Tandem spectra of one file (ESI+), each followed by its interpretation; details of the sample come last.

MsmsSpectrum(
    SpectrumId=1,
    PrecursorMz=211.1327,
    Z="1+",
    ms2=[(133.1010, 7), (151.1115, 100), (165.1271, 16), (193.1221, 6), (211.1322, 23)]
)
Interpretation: Level 3: C12H18O3 | [M+H]+ | Jasmonic acid or isomer | CCC=CCC1C(=O)CCC1CC(=O)O. Observed at 8.7 min.
Assigned peaks: 151.1115: C10H15O+ loss of C2H4O2 | 165.1271: C11H17O+ loss of CH2O2 | 193.1221: C12H17O2+ loss of H2O | 211.1322: C12H19O3+ precursor

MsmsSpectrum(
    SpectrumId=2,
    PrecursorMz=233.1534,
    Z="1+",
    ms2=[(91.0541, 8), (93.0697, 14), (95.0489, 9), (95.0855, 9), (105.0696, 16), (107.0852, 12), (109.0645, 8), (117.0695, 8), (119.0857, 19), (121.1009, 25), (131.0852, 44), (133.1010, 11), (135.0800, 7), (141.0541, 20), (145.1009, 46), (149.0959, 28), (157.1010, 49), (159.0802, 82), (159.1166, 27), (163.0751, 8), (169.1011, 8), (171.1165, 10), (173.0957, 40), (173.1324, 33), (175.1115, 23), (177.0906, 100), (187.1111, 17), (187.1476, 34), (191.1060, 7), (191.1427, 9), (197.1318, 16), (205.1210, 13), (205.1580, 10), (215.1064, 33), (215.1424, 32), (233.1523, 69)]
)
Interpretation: Tentative: 8a-methyl-3,5-dimethylidene-dodecahydronaphtho[2,3-b]furan-2-one (C15H20O2, [M+H]+), C1CCC(=C)C2CC3C(=C)C(=O)OC3CC12C, or a close isomer. Could also be Atractylenolide II (C=C1CCCC2(C)CC3OC(=O)C(C)=C3CC12). Observed at 9.0 min.
Assigned peaks: 91.0541: C7H7+ loss of C8H14O2 | 93.0697: C7H9+ loss of C8H12O2 | 95.0855: C7H11+ loss of C8H10O2 | 105.0696: C8H9+ loss of C7H12O2 | 107.0852: C8H11+ loss of C7H10O2 | 117.0695: C9H9+ loss of C6H12O2 | 119.0857: C9H11+ loss of C6H10O2 | 131.0852: C10H11+ loss of C5H10O2 | 157.1010: C12H13+ loss of C3H8O2 | 159.0802: C11H11O+ loss of C4H10O | 159.1166: C12H15+ loss of C3H6O2 | 163.0751: C10H11O2+ loss of C5H10 | 169.1011: C13H13+ loss of C2H8O2 | 173.0957: C12H13O+ loss of C3H8O | 173.1324: C13H17+ loss of C2H4O2 | 175.1115: C12H15O+ loss of C3H6O | 177.0906: C11H13O2+ loss of C4H8 | 187.1111: C13H15O+ loss of C2H6O | 187.1476: C14H19+ loss of CH2O2 | 191.1060: C12H15O2+ loss of C3H6 | 197.1318: C15H17+ loss of 2 H2O | 205.1580: C14H21O+ loss of CO | 215.1424: C15H19O+ loss of H2O | 233.1523: C15H21O2+ precursor

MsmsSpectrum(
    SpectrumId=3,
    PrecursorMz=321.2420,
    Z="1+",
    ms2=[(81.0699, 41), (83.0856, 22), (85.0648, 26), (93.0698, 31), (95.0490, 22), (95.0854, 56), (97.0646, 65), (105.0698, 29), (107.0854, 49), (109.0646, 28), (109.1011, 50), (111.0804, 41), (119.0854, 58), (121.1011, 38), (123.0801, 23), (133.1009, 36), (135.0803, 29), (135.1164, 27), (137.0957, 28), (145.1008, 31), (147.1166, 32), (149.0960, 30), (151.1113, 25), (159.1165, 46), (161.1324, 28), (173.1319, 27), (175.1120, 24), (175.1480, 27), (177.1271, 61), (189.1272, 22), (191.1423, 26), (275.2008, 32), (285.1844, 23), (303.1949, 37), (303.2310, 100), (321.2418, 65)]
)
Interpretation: C20H32O3, [M+H]+: 6-Oxocativic acid or an isomer (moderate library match). CC1=CC(=O)C2C(C)(C)CCCC2(C)C1CCC(C)CC(=O)O Ambiguous: CC1=C(CCC(C)CC(=O)O)C2(C)CCCC(C)(C)C2C(=O)C1 fits too. Observed at 9.9 min.
Assigned peaks: 81.0699: C6H9+ | 83.0856: C6H11+ | 93.0698: C7H9+ | 95.0854: C7H11+ | 97.0646: C6H9O+ | 105.0698: C8H9+ | 107.0854: C8H11+ | 109.0646: C7H9O+ | 109.1011: C8H13+ | 119.0854: C9H11+ | 123.0801: C8H11O+ loss of C12H22O2 | 135.0803: C9H11O+ loss of C11H22O2 | 135.1164: C10H15+ loss of C10H18O3 | 137.0957: C9H13O+ loss of C11H20O2 | 147.1166: C11H15+ loss of C9H18O3 | 149.0960: C10H13O+ loss of C10H20O2 | 151.1113: C10H15O+ loss of C10H18O2 | 159.1165: C12H15+ loss of C8H18O3 | 161.1324: C12H17+ loss of C8H16O3 | 173.1319: C13H17+ loss of C7H16O3 | 175.1480: C13H19+ loss of C7H14O3 | 177.1271: C12H17O+ loss of C8H16O2 | 303.2310: C20H31O2+ loss of H2O | 321.2418: C20H33O3+ precursor

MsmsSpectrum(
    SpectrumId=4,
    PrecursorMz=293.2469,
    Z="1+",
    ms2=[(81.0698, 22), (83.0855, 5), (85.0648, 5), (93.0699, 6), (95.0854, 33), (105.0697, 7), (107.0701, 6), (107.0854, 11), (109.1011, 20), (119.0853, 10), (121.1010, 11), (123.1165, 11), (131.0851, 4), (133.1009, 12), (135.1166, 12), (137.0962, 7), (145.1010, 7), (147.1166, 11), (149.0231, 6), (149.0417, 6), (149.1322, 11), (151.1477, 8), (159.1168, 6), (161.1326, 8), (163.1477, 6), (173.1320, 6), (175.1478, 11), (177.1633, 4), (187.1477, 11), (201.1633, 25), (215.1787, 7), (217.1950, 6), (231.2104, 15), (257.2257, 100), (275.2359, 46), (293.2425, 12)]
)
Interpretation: Putatively Androstane-3,17-diol (C19H32O2, [M+H]+): C12(C)CCC(O)CC1CCC1C3CCC(O)C3(C)CCC12. Observed at 10.8 min.
Assigned peaks: 81.0698: C6H9+ | 83.0855: C6H11+ | 93.0699: C7H9+ | 95.0854: C7H11+ loss of C12H22O2 | 105.0697: C8H9+ loss of C11H24O2 | 107.0854: C8H11+ loss of C11H22O2 | 109.1011: C8H13+ loss of C11H20O2 | 119.0853: C9H11+ loss of C10H22O2 | 123.1165: C9H15+ loss of C10H18O2 | 131.0851: C10H11+ loss of C9H22O2 | 135.1166: C10H15+ loss of C9H18O2 | 137.0962: C9H13O+ loss of C10H20O | 147.1166: C11H15+ loss of C8H18O2 | 149.1322: C11H17+ loss of C8H16O2 | 151.1477: C11H19+ loss of C8H14O2 | 159.1168: C12H15+ loss of C7H18O2 | 161.1326: C12H17+ loss of C7H16O2 | 175.1478: C13H19+ loss of C6H14O2 | 217.1950: C16H25+ loss of C3H8O2 | 231.2104: C17H27+ loss of C2H6O2 | 257.2257: C19H29+ loss of 2 H2O | 275.2359: C19H31O+ loss of H2O
